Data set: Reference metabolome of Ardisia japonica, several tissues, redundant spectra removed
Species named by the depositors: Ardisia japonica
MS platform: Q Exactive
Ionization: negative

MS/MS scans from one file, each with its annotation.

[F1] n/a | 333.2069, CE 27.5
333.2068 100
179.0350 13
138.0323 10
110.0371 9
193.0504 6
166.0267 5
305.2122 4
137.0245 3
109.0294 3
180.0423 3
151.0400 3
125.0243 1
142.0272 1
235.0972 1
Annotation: Ion formula C20H29O4-; adduct and structure open. Estimated probability 1.00.
Peaks:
333.2068 C20H29O4- (precursor)
305.2122 C19H29O3-
235.0972 C13H15O4-
193.0504 C10H9O4-
180.0423 C9H8O4-•
179.0350 C9H7O4-
166.0267 C8H6O4-•
151.0400 C8H7O3-
142.0272 C6H6O4-•
138.0323 C7H6O3-•
137.0245 C7H5O3-
125.0243 C6H5O3-
110.0371 C6H6O2-•
109.0294 C6H5O2-

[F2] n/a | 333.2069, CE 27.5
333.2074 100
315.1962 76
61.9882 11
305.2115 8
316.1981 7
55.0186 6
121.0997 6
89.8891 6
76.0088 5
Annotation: Ion formula C20H29O4-; adduct and structure open. Estimated probability 0.99.
Peaks:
333.2074 C20H29O4- (precursor)
315.1962 C20H27O3-
305.2115 C19H29O3-
55.0186 C3H3O-

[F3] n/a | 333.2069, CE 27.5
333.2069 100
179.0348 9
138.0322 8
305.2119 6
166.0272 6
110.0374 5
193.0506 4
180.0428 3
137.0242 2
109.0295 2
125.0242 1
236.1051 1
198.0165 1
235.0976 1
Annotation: Ion formula C20H29O4-; adduct and structure open. Likely class: Organooxygen compounds. Estimated probability 1.00.
Peaks:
333.2069 C20H29O4- (precursor)
305.2119 C19H29O3-
236.1051 C13H16O4-•
235.0976 C13H15O4-
193.0506 C10H9O4-
180.0428 C9H8O4-•
179.0348 C9H7O4-
166.0272 C8H6O4-•
138.0322 C7H6O3-•
137.0242 C7H5O3-
125.0242 C6H5O3-
110.0374 C6H6O2-•
109.0295 C6H5O2-

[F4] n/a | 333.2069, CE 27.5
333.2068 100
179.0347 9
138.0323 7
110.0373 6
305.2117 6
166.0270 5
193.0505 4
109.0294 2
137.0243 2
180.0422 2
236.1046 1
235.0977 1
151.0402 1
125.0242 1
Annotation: Ion formula C20H29O4-; adduct and structure open. Likely class: Organooxygen compounds. Estimated probability 1.00.
Peaks:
333.2068 C20H29O4- (precursor)
305.2117 C19H29O3-
236.1046 C13H16O4-•
235.0977 C13H15O4-
193.0505 C10H9O4-
180.0422 C9H8O4-•
179.0347 C9H7O4-
166.0270 C8H6O4-•
151.0402 C8H7O3-
138.0323 C7H6O3-•
137.0243 C7H5O3-
125.0242 C6H5O3-
110.0373 C6H6O2-•
109.0294 C6H5O2-

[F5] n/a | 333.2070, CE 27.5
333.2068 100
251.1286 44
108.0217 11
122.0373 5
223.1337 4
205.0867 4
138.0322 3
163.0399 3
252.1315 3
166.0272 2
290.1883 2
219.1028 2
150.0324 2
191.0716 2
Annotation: Ion formula C20H29O4-; adduct and structure open. Estimated probability 1.00.
Peaks:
333.2068 C20H29O4- (precursor)
251.1286 C14H19O4-
223.1337 C13H19O3-
219.1028 C13H15O3-
205.0867 C12H13O3-
163.0399 C9H7O3-
122.0373 C7H6O2-•
108.0217 C6H4O2-•

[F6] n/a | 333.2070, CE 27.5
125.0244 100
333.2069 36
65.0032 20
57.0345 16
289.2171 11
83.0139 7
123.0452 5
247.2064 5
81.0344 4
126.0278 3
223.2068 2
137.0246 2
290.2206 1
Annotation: Ion formula C20H29O4-; adduct and structure open. Estimated probability 1.00.
Peaks:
333.2069 C20H29O4- (precursor)
289.2171 C19H29O2-
247.2064 C17H27O-
125.0244 C6H5O3-
123.0452 C7H7O2-
83.0139 C4H3O2-
65.0032 C4HO-
57.0345 C3H5O-

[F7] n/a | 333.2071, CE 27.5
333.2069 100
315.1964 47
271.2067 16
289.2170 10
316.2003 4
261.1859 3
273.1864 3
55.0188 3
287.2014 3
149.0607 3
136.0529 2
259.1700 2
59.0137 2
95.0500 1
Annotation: Ion formula C20H29O4-; adduct and structure open. Estimated probability 1.00.
Peaks:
333.2069 C20H29O4- (precursor)
315.1964 C20H27O3-
289.2170 C19H29O2-
287.2014 C19H27O2-
273.1864 C18H25O2-
271.2067 C19H27O-
261.1859 C17H25O2-
149.0607 C9H9O2-
55.0188 C3H3O-

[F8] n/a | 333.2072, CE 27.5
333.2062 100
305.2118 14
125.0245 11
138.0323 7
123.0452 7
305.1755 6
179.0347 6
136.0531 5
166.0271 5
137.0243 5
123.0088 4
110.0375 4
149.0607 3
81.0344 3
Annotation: Ion formula C20H29O4-; adduct and structure open. Estimated probability 1.00.
Peaks:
333.2062 C20H29O4- (precursor)
305.2118 C19H29O3-
305.1755 C18H25O4-
179.0347 C9H7O4-
166.0271 C8H6O4-•
149.0607 C9H9O2-
138.0323 C7H6O3-•
137.0243 C7H5O3-
136.0531 C8H8O2-•
125.0245 C6H5O3-
123.0452 C7H7O2-
110.0375 C6H6O2-•
81.0344 C5H5O-

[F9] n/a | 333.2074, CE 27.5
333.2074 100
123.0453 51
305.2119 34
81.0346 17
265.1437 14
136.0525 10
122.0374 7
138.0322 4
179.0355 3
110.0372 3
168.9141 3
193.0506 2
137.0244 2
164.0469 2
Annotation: Ion formula C20H29O4-; adduct and structure open. Estimated probability 0.99.
Peaks:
333.2074 C20H29O4- (precursor)
305.2119 C19H29O3-
265.1437 C15H21O4-
193.0506 C10H9O4-
179.0355 C9H7O4-
136.0525 C8H8O2-•
123.0453 C7H7O2-
122.0374 C7H6O2-•
81.0346 C5H5O-

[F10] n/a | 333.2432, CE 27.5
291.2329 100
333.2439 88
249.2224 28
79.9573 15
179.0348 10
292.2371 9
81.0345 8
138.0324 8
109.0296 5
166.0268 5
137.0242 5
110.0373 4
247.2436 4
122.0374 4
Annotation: Ion C21H33O3-, likely [M-H]- of C21H34O3; structure open. Estimated probability 0.99.
Peaks:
333.2439 C21H33O3- (precursor)
291.2329 C19H31O2-
249.2224 C17H29O-
247.2436 C18H31-
137.0242 C7H5O3-
109.0296 C6H5O2-
81.0345 C5H5O-
Structure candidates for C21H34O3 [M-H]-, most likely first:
Kneglomeratanone B, CCCCCCCCCCCCCc1cc(O)cc(O)c1C(C)=O 0.20
6-[(8Z)-pentadec-8-en-1-yl]benzene-1,2,4-triol, CCCCCCC=CCCCCCCCc1cc(O)cc(O)c1O 0.06
CCCCCCCCCCCCCc1cc(O)cc(OC(C)=O)c1 (in silico) 0.03
other 0.71

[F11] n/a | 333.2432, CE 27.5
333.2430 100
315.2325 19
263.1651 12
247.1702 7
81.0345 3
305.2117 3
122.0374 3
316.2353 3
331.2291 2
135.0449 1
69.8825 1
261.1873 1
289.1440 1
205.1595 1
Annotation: Ion C21H33O3-, likely [M-H]- of C21H34O3; structure open. Estimated probability 1.00.
Peaks:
333.2430 C21H33O3- (precursor)
315.2325 C21H31O2-
305.2117 C19H29O3-
263.1651 C16H23O3-
247.1702 C16H23O2-
205.1595 C14H21O-
135.0449 C8H7O2-
122.0374 C7H6O2-•
81.0345 C5H5O-
Structure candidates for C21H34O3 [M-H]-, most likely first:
CCCCC1OC1CCCCCCCCCc1cc(O)cc(O)c1 (in silico) 0.14
CCCCC(O)CC=CCCCCCCCc1cc(O)cc(O)c1 (in silico) 0.07
other 0.79

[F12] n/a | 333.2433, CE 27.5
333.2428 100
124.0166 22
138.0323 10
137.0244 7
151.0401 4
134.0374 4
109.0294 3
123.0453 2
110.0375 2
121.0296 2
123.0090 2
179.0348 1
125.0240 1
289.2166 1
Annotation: Ion C21H33O3-, likely [M-H]- of C21H34O3; structure open. Estimated probability 0.99.
Peaks:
333.2428 C21H33O3- (precursor)
289.2166 C19H29O2-
151.0401 C8H7O3-
138.0323 C7H6O3-•
137.0244 C7H5O3-
134.0374 C8H6O2-•
125.0240 C6H5O3-
124.0166 C6H4O3-•
123.0453 C7H7O2-
121.0296 C7H5O2-
109.0294 C6H5O2-
Structure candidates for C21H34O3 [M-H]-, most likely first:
6-[(8Z)-pentadec-8-en-1-yl]benzene-1,2,4-triol, CCCCCCC=CCCCCCCCc1cc(O)cc(O)c1O 0.16
CCCCC=CCCCCCCCCCc1c(O)ccc(O)c1O (in silico) 0.07
other 0.77

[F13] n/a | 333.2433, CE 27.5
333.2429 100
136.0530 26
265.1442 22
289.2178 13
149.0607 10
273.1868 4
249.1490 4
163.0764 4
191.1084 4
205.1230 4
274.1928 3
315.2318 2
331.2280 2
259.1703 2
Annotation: Ion C21H33O3-, likely [M-H]- of C21H34O3; structure open. Estimated probability 0.99.
Peaks:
333.2429 C21H33O3- (precursor)
289.2178 C19H29O2-
273.1868 C18H25O2-
259.1703 C17H23O2-
249.1490 C15H21O3-
205.1230 C13H17O2-
191.1084 C12H15O2-
163.0764 C10H11O2-
149.0607 C9H9O2-
136.0530 C8H8O2-•

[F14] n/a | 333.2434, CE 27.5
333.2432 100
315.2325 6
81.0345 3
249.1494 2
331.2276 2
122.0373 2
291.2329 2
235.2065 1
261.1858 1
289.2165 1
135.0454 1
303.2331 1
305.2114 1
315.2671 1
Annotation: Ion C21H33O3-, likely [M-H]- of C21H34O3; structure open. Estimated probability 1.00.
Peaks:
333.2432 C21H33O3- (precursor)
315.2325 C21H31O2-
305.2114 C19H29O3-
303.2331 C20H31O2-
291.2329 C19H31O2-
289.2165 C19H29O2-
261.1858 C17H25O2-
249.1494 C15H21O3-
235.2065 C16H27O-
135.0454 C8H7O2-
122.0373 C7H6O2-•
81.0345 C5H5O-
Structure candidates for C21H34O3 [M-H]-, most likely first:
CC(O)CCCCC=CCCCCCCCc1cc(O)cc(O)c1 (in silico) 0.06
CCCCCC1OC1CCCCCCCCc1cc(O)cc(O)c1 (in silico) 0.05
CCCCC=CC(O)CCCCCCCCc1cc(O)cc(O)c1 (in silico) 0.05
other 0.84

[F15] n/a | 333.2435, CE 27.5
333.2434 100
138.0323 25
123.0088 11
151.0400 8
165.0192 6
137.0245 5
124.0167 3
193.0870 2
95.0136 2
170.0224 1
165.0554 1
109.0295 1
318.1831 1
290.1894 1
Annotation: Ion C21H33O3-, likely [M-H]- of C21H34O3; structure open. Estimated probability 0.96.
Peaks:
333.2434 C21H33O3- (precursor)
193.0870 C11H13O3-
165.0554 C9H9O3-
151.0400 C8H7O3-
138.0323 C7H6O3-•
137.0245 C7H5O3-
124.0167 C6H4O3-•
109.0295 C6H5O2-
95.0136 C5H3O2-
Structure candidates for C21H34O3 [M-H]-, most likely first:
6-[(8Z)-pentadec-8-en-1-yl]benzene-1,2,4-triol, CCCCCCC=CCCCCCCCc1cc(O)cc(O)c1O 0.08
3-[(Z)-hexadec-7-enyl]-4-methylfuran-2,5-dione, CCCCCCCCC=CCCCCCCC1=C(C)C(=O)OC1=O 0.07
CCCCCCC=CCCCCCCCc1cc(O)c(O)c(O)c1 (in silico) 0.06
CCCCCCC=CCCCCCCCc1ccc(O)c(O)c1O (in silico) 0.03
other 0.76

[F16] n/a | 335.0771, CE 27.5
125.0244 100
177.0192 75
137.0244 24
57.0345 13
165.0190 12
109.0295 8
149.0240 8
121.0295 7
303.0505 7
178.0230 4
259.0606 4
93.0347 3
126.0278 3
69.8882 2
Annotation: Ion C16H15O8-, likely [M-H]- of C16H16O8; structure open. Estimated probability 0.99.
Peaks:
303.0505 C15H11O7-
177.0192 C9H5O4-
165.0190 C8H5O4-
149.0240 C8H5O3-
137.0244 C7H5O3-
125.0244 C6H5O3-
121.0295 C7H5O2-
109.0295 C6H5O2-
57.0345 C3H5O-

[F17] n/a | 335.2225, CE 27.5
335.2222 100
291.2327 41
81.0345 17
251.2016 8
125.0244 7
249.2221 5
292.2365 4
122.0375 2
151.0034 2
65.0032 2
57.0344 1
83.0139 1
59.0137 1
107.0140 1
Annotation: Ion formula C20H31O4-; adduct and structure open. Likely class: Organooxygen compounds. Estimated probability 1.00.
Peaks:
335.2222 C20H31O4- (precursor)
291.2327 C19H31O2-
251.2016 C16H27O2-
249.2221 C17H29O-
125.0244 C6H5O3-
81.0345 C5H5O-

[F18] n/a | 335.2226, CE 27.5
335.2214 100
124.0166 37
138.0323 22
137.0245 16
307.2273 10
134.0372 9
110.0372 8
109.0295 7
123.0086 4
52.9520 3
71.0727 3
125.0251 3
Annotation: Ion formula C20H31O4-; adduct and structure open. Estimated probability 0.99.
Peaks:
335.2214 C20H31O4- (precursor)
307.2273 C19H31O3-
138.0323 C7H6O3-•
137.0245 C7H5O3-
134.0372 C8H6O2-•
125.0251 C6H5O3-
124.0166 C6H4O3-•
110.0372 C6H6O2-•
109.0295 C6H5O2-

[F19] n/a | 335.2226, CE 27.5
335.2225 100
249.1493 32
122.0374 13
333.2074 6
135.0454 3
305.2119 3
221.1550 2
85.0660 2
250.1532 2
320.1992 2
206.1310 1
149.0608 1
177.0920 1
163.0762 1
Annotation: Ion formula C20H31O4-; adduct and structure open. Estimated probability 1.00.
Peaks:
335.2225 C20H31O4- (precursor)
305.2119 C19H29O3-
249.1493 C15H21O3-
221.1550 C14H21O2-
135.0454 C8H7O2-
122.0374 C7H6O2-•
85.0660 C5H9O-

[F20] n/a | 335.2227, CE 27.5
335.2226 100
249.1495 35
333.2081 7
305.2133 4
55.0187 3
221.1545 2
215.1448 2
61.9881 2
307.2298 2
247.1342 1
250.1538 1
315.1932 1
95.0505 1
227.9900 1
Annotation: Ion formula C20H31O4-; adduct and structure open. Estimated probability 1.00.
Peaks:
335.2226 C20H31O4- (precursor)
305.2133 C19H29O3-
249.1495 C15H21O3-
247.1342 C15H19O3-
221.1545 C14H21O2-
215.1448 C15H19O-
55.0187 C3H3O-

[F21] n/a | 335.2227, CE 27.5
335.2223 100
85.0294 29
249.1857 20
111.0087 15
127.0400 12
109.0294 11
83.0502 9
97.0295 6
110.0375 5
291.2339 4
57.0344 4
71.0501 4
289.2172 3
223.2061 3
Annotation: Ion formula C20H31O4-; adduct and structure open. Estimated probability 1.00.
Peaks:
335.2223 C20H31O4- (precursor)
291.2339 C19H31O2-
289.2172 C19H29O2-
249.1857 C16H25O2-
223.2061 C15H27O-
127.0400 C6H7O3-
111.0087 C5H3O3-
110.0375 C6H6O2-•
109.0294 C6H5O2-
97.0295 C5H5O2-
85.0294 C4H5O2-
83.0502 C5H7O-
71.0501 C4H7O-
57.0344 C3H5O-

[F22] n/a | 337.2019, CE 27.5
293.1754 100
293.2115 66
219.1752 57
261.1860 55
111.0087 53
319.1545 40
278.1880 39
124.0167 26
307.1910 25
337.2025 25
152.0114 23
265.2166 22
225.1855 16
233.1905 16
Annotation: Ion C19H29O5-, likely [M-H]- of C19H30O5; structure open. Estimated probability 0.99.
Peaks:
337.2025 C19H29O5- (precursor)
307.1910 C18H27O4-
293.2115 C18H29O3-
293.1754 C17H25O4-
278.1880 C17H26O3-•
265.2166 C17H29O2-
261.1860 C17H25O2-
233.1905 C16H25O-
225.1855 C14H25O2-
219.1752 C15H23O-
152.0114 C7H4O4-•
124.0167 C6H4O3-•
111.0087 C5H3O3-

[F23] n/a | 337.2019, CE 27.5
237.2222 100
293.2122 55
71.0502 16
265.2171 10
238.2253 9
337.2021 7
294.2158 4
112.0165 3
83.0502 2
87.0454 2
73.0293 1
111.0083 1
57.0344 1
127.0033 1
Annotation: Ion C19H29O5-, likely [M-H]- of C19H30O5; structure open. Estimated probability 0.97.
Peaks:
337.2021 C19H29O5- (precursor)
293.2122 C18H29O3-
265.2171 C17H29O2-
237.2222 C16H29O-
71.0502 C4H7O-

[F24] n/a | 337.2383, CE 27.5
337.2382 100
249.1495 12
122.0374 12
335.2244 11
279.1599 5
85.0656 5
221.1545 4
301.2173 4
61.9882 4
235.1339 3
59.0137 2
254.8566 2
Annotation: Ion formula C20H33O4-; adduct and structure open. Estimated probability 1.00.
Peaks:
337.2382 C20H33O4- (precursor)
301.2173 C20H29O2-
279.1599 C16H23O4-
249.1495 C15H21O3-
235.1339 C14H19O3-
221.1545 C14H21O2-
122.0374 C7H6O2-•
85.0656 C5H9O-
59.0137 C2H3O2-

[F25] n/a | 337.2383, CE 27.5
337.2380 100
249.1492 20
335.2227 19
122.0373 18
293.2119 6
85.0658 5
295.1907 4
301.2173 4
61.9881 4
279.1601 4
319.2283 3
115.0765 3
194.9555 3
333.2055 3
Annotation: Ion formula C20H33O4-; adduct and structure open. Estimated probability 1.00.
Peaks:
337.2380 C20H33O4- (precursor)
319.2283 C20H31O3-
301.2173 C20H29O2-
295.1907 C17H27O4-
293.2119 C18H29O3-
279.1601 C16H23O4-
249.1492 C15H21O3-
122.0373 C7H6O2-•
115.0765 C6H11O2-
85.0658 C5H9O-

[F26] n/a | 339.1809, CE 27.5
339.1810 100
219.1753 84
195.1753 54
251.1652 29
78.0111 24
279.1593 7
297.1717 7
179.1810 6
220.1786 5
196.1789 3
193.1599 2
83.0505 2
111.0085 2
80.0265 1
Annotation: Ion C18H27O6-, likely [M-H]- of C18H28O6; structure open. Estimated probability 0.86.
Peaks:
339.1810 C18H27O6- (precursor)
297.1717 C16H25O5-
251.1652 C15H23O3-
219.1753 C15H23O-
195.1753 C13H23O-
179.1810 C13H23-

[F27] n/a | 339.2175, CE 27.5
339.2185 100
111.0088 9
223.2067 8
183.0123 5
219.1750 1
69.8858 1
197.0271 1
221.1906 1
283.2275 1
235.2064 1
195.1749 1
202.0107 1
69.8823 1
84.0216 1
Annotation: Ion formula C19H31O5-; adduct and structure open. Estimated probability 0.91.
Peaks:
339.2185 C19H31O5- (precursor)
283.2275 C17H31O3-
235.2064 C16H27O-
223.2067 C15H27O-
221.1906 C15H25O-
219.1750 C15H23O-
195.1749 C13H23O-
111.0088 C5H3O3-

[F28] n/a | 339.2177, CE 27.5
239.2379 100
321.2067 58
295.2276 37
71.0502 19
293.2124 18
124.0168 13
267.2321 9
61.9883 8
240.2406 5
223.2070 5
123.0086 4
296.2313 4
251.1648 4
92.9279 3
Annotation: Ion formula C19H31O5-; adduct and structure open. Estimated probability 0.98.
Peaks:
321.2067 C19H29O4-
295.2276 C18H31O3-
293.2124 C18H29O3-
267.2321 C17H31O2-
239.2379 C16H31O-
223.2070 C15H27O-
124.0168 C6H4O3-•
71.0502 C4H7O-

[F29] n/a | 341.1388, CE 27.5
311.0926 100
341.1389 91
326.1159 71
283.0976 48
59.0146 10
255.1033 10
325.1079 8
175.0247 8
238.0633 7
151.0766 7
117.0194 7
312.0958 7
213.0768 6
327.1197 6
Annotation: Ion C20H21O5-, likely [M-H]- of C20H22O5; structure open. Estimated probability 0.98.
Peaks:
341.1389 C20H21O5- (precursor)
326.1159 C19H18O5-•
325.1079 C19H17O5-
311.0926 C18H15O5-
283.0976 C17H15O4-
255.1033 C16H15O3-
213.0768 C10H13O5-
151.0766 C9H11O2-
117.0194 C4H5O4-
59.0146 C2H3O2-

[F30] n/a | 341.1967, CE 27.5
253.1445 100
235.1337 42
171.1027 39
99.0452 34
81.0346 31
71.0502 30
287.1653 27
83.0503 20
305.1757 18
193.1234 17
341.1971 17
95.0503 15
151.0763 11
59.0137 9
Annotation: Ion C18H29O6-, likely [M-H]- of C18H30O6; structure open. Estimated probability 0.99.
Peaks:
341.1971 C18H29O6- (precursor)
305.1757 C18H25O4-
287.1653 C18H23O3-
253.1445 C14H21O4-
235.1337 C14H19O3-
193.1234 C12H17O2-
171.1027 C9H15O3-
151.0763 C9H11O2-
99.0452 C5H7O2-
95.0503 C6H7O-
83.0503 C5H7O-
81.0346 C5H5O-
71.0502 C4H7O-
59.0137 C2H3O2-

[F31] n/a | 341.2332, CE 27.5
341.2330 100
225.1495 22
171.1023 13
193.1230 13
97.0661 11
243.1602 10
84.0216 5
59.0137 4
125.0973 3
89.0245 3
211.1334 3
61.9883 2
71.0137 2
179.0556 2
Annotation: Ion formula C19H33O5-; adduct and structure open. Estimated probability 1.00.
Peaks:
341.2330 C19H33O5- (precursor)
243.1602 C13H23O4-
225.1495 C13H21O3-
211.1334 C12H19O3-
193.1230 C12H17O2-
171.1023 C9H15O3-
125.0973 C8H13O-
97.0661 C6H9O-
89.0245 C3H5O3-
71.0137 C3H3O2-
59.0137 C2H3O2-

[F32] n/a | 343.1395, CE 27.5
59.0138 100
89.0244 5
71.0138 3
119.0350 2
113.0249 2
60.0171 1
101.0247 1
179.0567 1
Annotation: Ion C16H23O8-, likely [M-H]- of C16H24O8; structure open. Estimated probability 0.91.
Peaks:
89.0244 C3H5O3-
59.0138 C2H3O2-

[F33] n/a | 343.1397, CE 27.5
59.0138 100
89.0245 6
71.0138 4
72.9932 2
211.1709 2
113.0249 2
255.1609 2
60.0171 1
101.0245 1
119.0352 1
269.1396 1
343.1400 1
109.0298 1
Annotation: Ion C16H23O8-, likely [M-H]- of C16H24O8; structure open. Estimated probability 0.91.
Peaks:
343.1400 C16H23O8- (precursor)
89.0245 C3H5O3-
71.0138 C3H3O2-
59.0138 C2H3O2-
